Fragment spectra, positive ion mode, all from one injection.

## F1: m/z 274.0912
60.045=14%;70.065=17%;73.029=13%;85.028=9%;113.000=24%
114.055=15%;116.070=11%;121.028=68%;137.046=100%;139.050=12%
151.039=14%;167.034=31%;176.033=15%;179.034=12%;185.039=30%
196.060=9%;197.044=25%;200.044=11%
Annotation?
Ion formula C11H16NO7+; adduct and structure open. RT = 20 s.
Peak assignments: m/z 197.044 C9H9O5+ | m/z 196.060 C9H10NO4+ | m/z 179.034 C9H7O4+ | m/z 176.033 C9H6NO3+ | m/z 167.034 C8H7O4+ | m/z 151.039 C8H7O3+ | m/z 137.046 C4H9O5+ | m/z 121.028 C7H5O2+ | m/z 116.070 C5H10NO2+ | m/z 114.055 C5H8NO2+ | m/z 85.028 C4H5O2+ | m/z 73.029 C3H5O2+ | m/z 70.065 C4H8N+ | m/z 60.045 C2H6NO+
Ranked candidates: N-acetylneuraminate, CC(=O)NC1C(O)CC(O)(C(=O)O)OC1C(O)C(O)CO as [M+H-2H2O]+, p=0.30 | 5-N-Acetyl-2-deoxy-2,3-didehydro-neuraminic acid, CC(=O)NC1C(O)C=C(C(=O)O)OC1C(O)C(O)CO as [M+H-H2O]+, p=0.24 | CC(=O)NC1C2CC(O)(OC1C(O)C(O)CO)C(=O)O2 as [M+H-H2O]+, p=0.05 | CC1=NC2C(C=C(C(=O)O)OC2C(O)C(O)CO)O1 as [M+H]+, p=0.04 | none of these, p=0.37

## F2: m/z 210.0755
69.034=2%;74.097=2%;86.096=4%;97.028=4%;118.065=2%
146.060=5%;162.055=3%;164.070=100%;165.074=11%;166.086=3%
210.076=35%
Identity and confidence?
Ion C10H12NO4+, likely [M+H]+ of C10H11NO4; structure open. RT = 21 s.
Peak assignments: m/z 210.076 precursor | m/z 164.070 C9H10NO2+ | m/z 146.060 C9H8NO+ | m/z 97.028 C5H5O2+

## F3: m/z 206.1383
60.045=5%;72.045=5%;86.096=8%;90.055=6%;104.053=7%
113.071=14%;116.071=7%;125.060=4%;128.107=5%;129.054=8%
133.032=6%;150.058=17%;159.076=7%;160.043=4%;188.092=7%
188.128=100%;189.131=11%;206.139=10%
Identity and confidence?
Ion C9H20NO4+, likely [M+H]+ of C9H19NO4; structure open. RT = 25 s.
Peak assignments: m/z 206.139 precursor | m/z 188.128 C9H18NO3+ | m/z 129.054 C6H9O3+ | m/z 128.107 C7H14NO+ | m/z 125.060 C7H9O2+ | m/z 116.071 C5H10NO2+ | m/z 90.055 C3H8NO2+ | m/z 86.096 C5H12N+ | m/z 72.045 C3H6NO+ | m/z 60.045 C2H6NO+
Ranked candidates for C9H19NO4 [M+H]+: 1-butylpiperidine-2,3,4,5-tetrol, CCCCN1CC(O)C(O)C(O)C1O, p=0.13 | none of these, p=0.87

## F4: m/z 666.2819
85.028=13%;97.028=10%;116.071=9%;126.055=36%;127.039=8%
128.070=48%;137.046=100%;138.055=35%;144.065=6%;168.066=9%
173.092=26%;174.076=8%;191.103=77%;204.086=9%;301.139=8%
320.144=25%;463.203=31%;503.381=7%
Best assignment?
Ion C26H44N5O15+, likely [M+H]+ of C26H43N5O15; structure open. RT = 25 s.
Peak assignments: m/z 463.203 C18H31N4O10+ | m/z 301.139 C13H21N2O6+ | m/z 204.086 C8H14NO5+ | m/z 191.103 C7H15N2O4+ | m/z 174.076 C7H12NO4+ | m/z 173.092 C7H13N2O3+ | m/z 168.066 C8H10NO3+ | m/z 144.065 C6H10NO3+ | m/z 138.055 C7H8NO2+ | m/z 128.070 C6H10NO2+ | m/z 127.039 C6H7O3+ | m/z 126.055 C6H8NO2+ | m/z 116.071 C5H10NO2+ | m/z 97.028 C5H5O2+ | m/z 85.028 C4H5O2+
Ranked candidates for C26H43N5O15 [M+H]+: CC(=O)NC1C(O)OC(CO)C(O)C1OC(C)C(=O)NC(C)C(=O)NC(CCC(=O)NC(CCCC(N)C(=O)O)C(=O)O)C(=O)O, p=0.53 | CC(=O)NC(C=O)C(OC(C)C(=O)NC(C)C(=O)NC(CCC(=O)NC(CCCC(N)C(=O)O)C(=O)O)C(=O)O)C(O)C(O)CO, p=0.10 | CC(=O)NC1C(O)OC(CO)C(OC(C)C(=O)NC(C)C(=O)NC(CCC(=O)NC(CCCC(N)C(=O)O)C(=O)O)C(=O)O)C1O, p=0.05 | CC(=O)NC1C(O)OC(CO)C(O)C1OC(C)C(=O)NC(C)C(=O)NC(CCC(=O)O)C(=O)NC(CCCC(N)C(=O)O)C(=O)O, p=0.03 | none of these, p=0.29

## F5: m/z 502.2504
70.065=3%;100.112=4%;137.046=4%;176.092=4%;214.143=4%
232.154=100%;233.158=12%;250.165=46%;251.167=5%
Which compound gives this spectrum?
Not annotated. RT = 28 s

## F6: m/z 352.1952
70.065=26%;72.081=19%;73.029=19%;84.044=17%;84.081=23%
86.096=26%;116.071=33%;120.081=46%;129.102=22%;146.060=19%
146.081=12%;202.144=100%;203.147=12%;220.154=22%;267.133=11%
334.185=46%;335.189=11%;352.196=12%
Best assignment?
Ion C15H30NO8+, likely [M+H]+ of C15H29NO8; structure open. RT = 37 s.
Peak assignments: m/z 352.196 precursor | m/z 334.185 C15H28NO7+ | m/z 220.154 C10H22NO4+ | m/z 202.144 C10H20NO3+ | m/z 146.081 C6H12NO3+ | m/z 146.060 C9H8NO+ | m/z 120.081 C8H10N+ | m/z 116.071 C5H10NO2+ | m/z 86.096 C5H12N+ | m/z 84.081 C5H10N+ | m/z 84.044 C4H6NO+ | m/z 73.029 C3H5O2+ | m/z 72.081 C4H10N+ | m/z 70.065 C4H8N+

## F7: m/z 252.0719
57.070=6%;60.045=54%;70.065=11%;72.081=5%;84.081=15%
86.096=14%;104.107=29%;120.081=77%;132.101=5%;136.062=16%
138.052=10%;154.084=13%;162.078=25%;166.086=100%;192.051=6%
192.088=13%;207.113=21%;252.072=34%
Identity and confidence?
Ion C9H10N5O4+, likely [M+H]+ of C9H9N5O4; structure open. RT = 52 s.
Peak assignments: m/z 252.072 precursor | m/z 192.051 C7H6N5O2+ | m/z 162.078 C7H8N5+ | m/z 60.045 C2H6NO+
Ranked candidates for C9H9N5O4 [M+H]+: 2-(9H-purin-6-ylamino)butanedioic acid, O=C(O)CC(Nc1ncnc2[nH]cnc12)C(=O)O, p=0.46 | O=C(O)CC(N=c1ncnc2[nH][nH]cc1-2)C(=O)O (in silico), p=0.03 | none of these, p=0.51

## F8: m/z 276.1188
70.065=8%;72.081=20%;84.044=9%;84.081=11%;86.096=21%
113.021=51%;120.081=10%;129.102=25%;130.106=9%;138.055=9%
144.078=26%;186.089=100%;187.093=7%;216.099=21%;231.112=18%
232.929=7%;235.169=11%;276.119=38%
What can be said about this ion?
Ion C13H19NNaO4+, likely [M+Na]+ of C13H19NO4; structure open. RT = 57 s.
Peak assignments: m/z 276.119 precursor | m/z 216.099 C11H15NNaO2+ | m/z 186.089 C10H13NNaO+ | m/z 144.078 C8H11NNa+ | m/z 138.055 C7H8NO2+ | m/z 120.081 C8H10N+ | m/z 113.021 C3H6NaO3+ | m/z 86.096 C5H12N+ | m/z 84.081 C5H10N+ | m/z 84.044 C4H6NO+ | m/z 72.081 C4H10N+ | m/z 70.065 C4H8N+

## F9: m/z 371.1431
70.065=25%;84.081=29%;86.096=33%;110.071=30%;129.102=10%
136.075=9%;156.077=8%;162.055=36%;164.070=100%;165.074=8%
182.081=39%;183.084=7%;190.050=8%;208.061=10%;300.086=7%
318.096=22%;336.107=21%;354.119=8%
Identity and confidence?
Ion formula C16H23N2O8+; adduct and structure open. RT = 85 s.
Peak assignments: m/z 354.119 C16H20NO8+ | m/z 336.107 C16H18NO7+ | m/z 318.096 C16H16NO6+ | m/z 300.086 C16H14NO5+ | m/z 208.061 C10H10NO4+ | m/z 190.050 C10H8NO3+ | m/z 182.081 C9H12NO3+ | m/z 164.070 C9H10NO2+ | m/z 162.055 C9H8NO2+ | m/z 136.075 C8H10NO+ | m/z 129.102 C6H13N2O+ | m/z 86.096 C5H12N+ | m/z 84.081 C5H10N+ | m/z 70.065 C4H8N+

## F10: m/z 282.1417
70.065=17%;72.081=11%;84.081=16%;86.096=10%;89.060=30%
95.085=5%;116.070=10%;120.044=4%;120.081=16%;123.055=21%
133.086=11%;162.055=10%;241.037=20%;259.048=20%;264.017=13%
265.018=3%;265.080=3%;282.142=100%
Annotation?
Ion C11H21N3NaO4+, likely [M+Na]+ of C11H21N3O4; structure open. Another ion of the same compound would help confirm this. RT = 99 s.
Peak assignments: m/z 282.142 precursor | m/z 162.055 C9H8NO2+ | m/z 133.086 C6H13O3+ | m/z 123.055 C6H7N2O+ | m/z 120.081 C8H10N+ | m/z 120.044 C7H6NO+ | m/z 116.070 C5H10NO2+ | m/z 95.085 C7H11+ | m/z 89.060 C4H9O2+ | m/z 86.096 C5H12N+ | m/z 84.081 C5H10N+ | m/z 72.081 C4H10N+ | m/z 70.065 C4H8N+

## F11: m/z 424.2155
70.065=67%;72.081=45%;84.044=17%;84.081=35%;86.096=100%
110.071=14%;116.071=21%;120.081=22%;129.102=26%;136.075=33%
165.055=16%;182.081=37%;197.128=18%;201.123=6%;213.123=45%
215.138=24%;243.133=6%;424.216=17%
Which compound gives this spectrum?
Ion C17H31N5NaO6+, likely [M+Na]+ of C17H31N5O6; structure open. Another ion of the same compound would help confirm this. RT = 111 s.
Peak assignments: m/z 424.216 precursor | m/z 215.138 C10H19N2O3+ | m/z 213.123 C10H17N2O3+ | m/z 201.123 C9H17N2O3+ | m/z 197.128 C10H17N2O2+ | m/z 182.081 C9H12NO3+ | m/z 165.055 C9H9O3+ | m/z 136.075 C8H10NO+ | m/z 129.102 C6H13N2O+ | m/z 120.081 C8H10N+ | m/z 116.071 C5H10NO2+ | m/z 110.071 C5H8N3+ | m/z 86.096 C5H12N+ | m/z 84.081 C5H10N+ | m/z 84.044 C4H6NO+ | m/z 72.081 C4H10N+ | m/z 70.065 C4H8N+

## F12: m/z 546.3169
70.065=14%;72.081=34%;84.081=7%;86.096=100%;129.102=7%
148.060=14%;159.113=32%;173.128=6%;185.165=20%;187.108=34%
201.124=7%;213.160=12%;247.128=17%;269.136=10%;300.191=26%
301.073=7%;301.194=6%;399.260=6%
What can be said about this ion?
Ion C24H44N5O9+, likely [M+H]+ of C24H43N5O9; structure open. RT = 118 s.
Peak assignments: m/z 300.191 C14H26N3O4+ | m/z 269.136 C9H21N2O7+ | m/z 247.128 C10H19N2O5+ | m/z 213.160 C11H21N2O2+ | m/z 201.124 C9H17N2O3+ | m/z 187.108 C8H15N2O3+ | m/z 185.165 C10H21N2O+ | m/z 173.128 C8H17N2O2+ | m/z 159.113 C7H15N2O2+ | m/z 148.060 C5H10NO4+ | m/z 129.102 C6H13N2O+ | m/z 86.096 C5H12N+ | m/z 84.081 C5H10N+ | m/z 72.081 C4H10N+ | m/z 70.065 C4H8N+

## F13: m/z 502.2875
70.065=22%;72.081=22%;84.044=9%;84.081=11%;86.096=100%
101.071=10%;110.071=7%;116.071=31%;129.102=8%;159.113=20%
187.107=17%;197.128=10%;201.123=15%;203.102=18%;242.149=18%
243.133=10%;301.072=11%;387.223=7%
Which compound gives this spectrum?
Ion C22H40N5O8+, likely [M+H]+ of C22H39N5O8; structure open. RT = 118 s.
Peak assignments: m/z 387.223 C17H31N4O6+ | m/z 243.133 C11H19N2O4+ | m/z 242.149 C11H20N3O3+ | m/z 203.102 C8H15N2O4+ | m/z 201.123 C9H17N2O3+ | m/z 197.128 C10H17N2O2+ | m/z 187.107 C8H15N2O3+ | m/z 159.113 C7H15N2O2+ | m/z 129.102 C6H13N2O+ | m/z 116.071 C5H10NO2+ | m/z 110.071 C5H8N3+ | m/z 101.071 C4H9N2O+ | m/z 86.096 C5H12N+ | m/z 84.081 C5H10N+ | m/z 84.044 C4H6NO+ | m/z 72.081 C4H10N+ | m/z 70.065 C4H8N+

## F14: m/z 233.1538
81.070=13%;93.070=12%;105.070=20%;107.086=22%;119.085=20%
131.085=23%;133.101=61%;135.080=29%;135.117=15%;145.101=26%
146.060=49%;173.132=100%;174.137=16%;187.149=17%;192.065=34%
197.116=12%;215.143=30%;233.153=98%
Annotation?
Ion formula C15H21O2+; adduct and structure open. RT = 119 s.
Peak assignments: m/z 233.153 precursor | m/z 215.143 C15H19O+ | m/z 187.149 C14H19+ | m/z 173.132 C13H17+ | m/z 145.101 C11H13+ | m/z 135.117 C10H15+ | m/z 135.080 C9H11O+ | m/z 133.101 C10H13+ | m/z 131.085 C10H11+ | m/z 119.085 C9H11+ | m/z 107.086 C8H11+ | m/z 105.070 C8H9+ | m/z 93.070 C7H9+ | m/z 81.070 C6H9+

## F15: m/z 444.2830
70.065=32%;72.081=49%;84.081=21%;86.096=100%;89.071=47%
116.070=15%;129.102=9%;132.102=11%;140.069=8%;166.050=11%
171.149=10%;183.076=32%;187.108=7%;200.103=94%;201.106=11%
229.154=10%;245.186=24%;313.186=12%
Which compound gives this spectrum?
Ion C20H38N5O6+, likely [M+H]+ of C20H37N5O6; structure open. RT = 132 s.
Peak assignments: m/z 313.186 C14H25N4O4+ | m/z 245.186 C12H25N2O3+ | m/z 229.154 C11H21N2O3+ | m/z 200.103 C8H14N3O3+ | m/z 187.108 C8H15N2O3+ | m/z 183.076 C8H11N2O3+ | m/z 171.149 C9H19N2O+ | m/z 166.050 C8H8NO3+ | m/z 132.102 C6H14NO2+ | m/z 129.102 C6H13N2O+ | m/z 116.070 C5H10NO2+ | m/z 89.071 C3H9N2O+ | m/z 86.096 C5H12N+ | m/z 84.081 C5H10N+ | m/z 72.081 C4H10N+ | m/z 70.065 C4H8N+

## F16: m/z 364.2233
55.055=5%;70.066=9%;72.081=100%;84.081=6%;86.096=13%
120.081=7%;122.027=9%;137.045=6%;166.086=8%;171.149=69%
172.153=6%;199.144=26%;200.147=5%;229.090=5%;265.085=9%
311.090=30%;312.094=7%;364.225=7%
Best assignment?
Ion C19H30N3O4+, likely [M+H]+ of C19H29N3O4; structure open. RT = 139 s.
Peak assignments: m/z 364.225 precursor | m/z 199.144 C10H19N2O2+ | m/z 171.149 C9H19N2O+ | m/z 166.086 C9H12NO2+ | m/z 120.081 C8H10N+ | m/z 86.096 C5H12N+ | m/z 84.081 C5H10N+ | m/z 72.081 C4H10N+ | m/z 70.066 C4H8N+ | m/z 55.055 C4H7+
Ranked candidates for C19H29N3O4 [M+H]+: Val-Val-Phe, CC(C)C(N)C(=O)NC(C(=O)NC(Cc1ccccc1)C(=O)O)C(C)C, p=0.44 | none of these, p=0.56

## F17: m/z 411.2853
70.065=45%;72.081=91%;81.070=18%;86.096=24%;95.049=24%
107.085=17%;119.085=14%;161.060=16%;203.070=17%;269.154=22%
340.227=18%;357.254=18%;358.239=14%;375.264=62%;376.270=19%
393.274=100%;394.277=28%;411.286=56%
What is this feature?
Ion C22H39N2O5+, likely [M+H]+ of C22H38N2O5; structure open. RT = 140 s.
Peak assignments: m/z 411.286 precursor | m/z 393.274 C22H37N2O4+ | m/z 375.264 C22H35N2O3+ | m/z 358.239 C22H32NO3+ | m/z 357.254 C22H33N2O2+ | m/z 340.227 C22H30NO2+ | m/z 203.070 C12H11O3+ | m/z 161.060 C10H9O2+ | m/z 119.085 C9H11+ | m/z 107.085 C8H11+ | m/z 95.049 C6H7O+ | m/z 86.096 C5H12N+ | m/z 81.070 C6H9+ | m/z 72.081 C4H10N+ | m/z 70.065 C4H8N+

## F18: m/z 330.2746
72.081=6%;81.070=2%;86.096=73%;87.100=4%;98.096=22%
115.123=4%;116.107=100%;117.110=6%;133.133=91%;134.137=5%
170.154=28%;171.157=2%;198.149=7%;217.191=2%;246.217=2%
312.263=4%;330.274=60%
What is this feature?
Ion C17H36N3O3+, likely [M+H]+ of C17H35N3O3; structure open. RT = 141 s.
Peak assignments: m/z 330.274 precursor | m/z 198.149 C11H20NO2+ | m/z 170.154 C10H20NO+ | m/z 133.133 C6H17N2O+ | m/z 116.107 C6H14NO+ | m/z 115.123 C6H15N2+ | m/z 98.096 C6H12N+ | m/z 86.096 C5H12N+ | m/z 72.081 C4H10N+

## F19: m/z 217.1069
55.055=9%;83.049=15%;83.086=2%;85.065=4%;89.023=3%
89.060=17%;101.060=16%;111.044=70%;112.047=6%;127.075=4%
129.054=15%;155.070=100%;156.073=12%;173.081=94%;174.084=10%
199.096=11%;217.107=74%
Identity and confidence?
Ion formula C10H17O5+; adduct and structure open. RT = 141 s.
Peak assignments: m/z 217.107 precursor | m/z 199.096 C10H15O4+ | m/z 173.081 C8H13O4+ | m/z 155.070 C8H11O3+ | m/z 129.054 C6H9O3+ | m/z 111.044 C6H7O2+ | m/z 101.060 C5H9O2+ | m/z 89.060 C4H9O2+ | m/z 83.049 C5H7O+ | m/z 55.055 C4H7+

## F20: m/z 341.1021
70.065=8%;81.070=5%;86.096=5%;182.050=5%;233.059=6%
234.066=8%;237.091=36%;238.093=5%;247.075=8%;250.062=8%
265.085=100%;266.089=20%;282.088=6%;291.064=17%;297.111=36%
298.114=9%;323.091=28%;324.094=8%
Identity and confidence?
Ion C19H17O6+, likely [M+H]+ of C19H16O6; structure open. RT = 152 s.
Peak assignments: m/z 323.091 C19H15O5+ | m/z 297.111 C18H17O4+ | m/z 291.064 C18H11O4+ | m/z 265.085 C17H13O3+ | m/z 247.075 C17H11O2+ | m/z 237.091 C16H13O2+ | m/z 233.059 C16H9O2+ | m/z 81.070 C6H9+

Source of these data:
Organism or sample type: Mus musculus
Mass spectrometer: Q Exactive
Method: C18 UHPLC, Q Exactive, positive mode
Strain: C57BL/6N
Material: feces
Dataset: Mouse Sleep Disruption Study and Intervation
Tags: Sleep Disruption
Repository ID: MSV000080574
